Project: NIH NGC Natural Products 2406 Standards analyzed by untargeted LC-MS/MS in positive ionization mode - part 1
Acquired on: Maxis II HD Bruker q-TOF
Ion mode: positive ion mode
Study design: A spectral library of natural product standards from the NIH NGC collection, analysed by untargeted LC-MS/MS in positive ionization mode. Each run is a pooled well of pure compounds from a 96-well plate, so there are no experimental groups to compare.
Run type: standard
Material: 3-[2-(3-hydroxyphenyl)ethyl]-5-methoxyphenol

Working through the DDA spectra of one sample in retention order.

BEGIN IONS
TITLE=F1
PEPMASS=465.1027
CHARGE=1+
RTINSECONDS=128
71.049 4
85.027 7 C4H5O2+
137.023 4 C7H5O3+
153.018 14 C7H5O4+
165.021 4
217.046 5
229.047 4
245.044 3
257.036 3
273.041 3
303.050 80 C15H11O7+
304.050 13
319.043 100 C15H11O8+
320.048 14
END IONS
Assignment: Ion formula C21H21O12+; adduct and structure open. Confidence 0.98.

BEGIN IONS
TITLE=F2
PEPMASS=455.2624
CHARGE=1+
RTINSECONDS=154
81.069 10 C6H9+
85.028 13 C4H5O2+
93.070 12 C7H9+
95.084 11 C7H11+
107.085 24 C8H11+
109.101 14 C8H13+
111.079 11 C7H11O+
119.087 19 C9H11+
121.099 28
123.042 14 C7H7O2+
125.096 12 C8H13O+
133.101 9 C10H13+
139.110 11 C9H15O+
145.101 22 C11H13+
149.094 12
149.132 9 C11H17+
153.090 46 C9H13O2+
159.116 10 C12H15+
167.108 22 C10H15O2+
173.129 14
179.106 12 C11H15O2+
187.146 17
191.144 17 C13H19O+
257.191 27 C18H25O+
275.200 100 C18H27O2+
276.199 11
293.210 98 C18H29O3+
294.213 9
END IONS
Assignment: Ion formula C24H39O8+; adduct and structure open. Confidence 0.92.

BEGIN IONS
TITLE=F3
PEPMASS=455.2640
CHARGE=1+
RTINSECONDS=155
81.070 25 C6H9+
83.047 10 C5H7O+
93.070 19 C7H9+
107.084 25 C8H11+
111.044 11 C6H7O2+
111.082 10 C7H11O+
119.084 17
121.067 9
121.097 12
125.095 40 C8H13O+
131.084 28 C10H11+
133.101 16 C10H13+
135.082 18 C9H11O+
149.095 27 C10H13O+
153.094 10
159.116 24 C12H15+
163.109 13
173.131 22 C13H17+
183.114 12
189.133 12
191.113 10
201.126 14 C14H17O+
215.142 10 C15H19O+
219.138 12 C14H19O2+
233.189 10 C16H25O+
257.187 17 C18H25O+
275.201 76 C18H27O2+
293.211 100 C18H29O3+
END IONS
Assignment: Ion formula C24H39O8+; adduct and structure open. Confidence 0.92.

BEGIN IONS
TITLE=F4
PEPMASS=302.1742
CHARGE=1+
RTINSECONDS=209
95.044 4
103.053 74 C8H7+
104.057 4
105.044 5
131.049 100 C9H7O+
132.053 4
135.043 14 C8H7O2+
147.980 4
161.056 30
162.990 4
163.042 3
165.003 4
302.170 5
END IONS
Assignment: Ion formula C18H24NO3+; adduct and structure open. Confidence 1.00.

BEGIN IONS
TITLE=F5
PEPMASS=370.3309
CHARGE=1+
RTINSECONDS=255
72.043 5 C3H6NO+
81.071 5 C6H9+
84.042 8
84.081 3
85.025 11
85.082 4
86.058 3
91.046 4
95.084 4 C7H11+
98.061 7 C5H8NO+
109.099 4
135.040 10
156.104 6 C8H14NO2+
253.247 4
324.326 7 C21H42NO+
334.303 5
352.321 100 C22H42NO2+
353.325 10
370.328 14 C22H44NO3+ (precursor)
END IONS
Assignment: Ion formula C22H44NO3+; adduct and structure open. Confidence 0.95.

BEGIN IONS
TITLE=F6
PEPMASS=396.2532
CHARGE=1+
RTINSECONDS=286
87.102 2
95.049 3 C6H7O+
98.098 3
103.055 4 C8H7+
112.075 4 C6H10NO+
115.056 4 C9H7+
117.071 2
122.098 3 C8H12N+
129.068 5
131.049 25 C9H7O+
132.050 2
135.044 55 C8H7O2+
136.046 7
138.090 4 C8H12NO+
141.070 2 C11H9+
145.066 2 C10H9O+
150.127 2
151.101 2
159.080 3 C11H11O+
161.057 4
162.067 3
187.078 3
191.003 3
230.103 2
283.168 4 C19H23O2+
313.182 3 C20H25O3+
318.283 3
396.254 100 C25H34NO3+ (precursor)
END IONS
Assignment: Ion formula C25H34NO3+; adduct and structure open. Likely class: Benzodioxoles. Confidence 1.00.
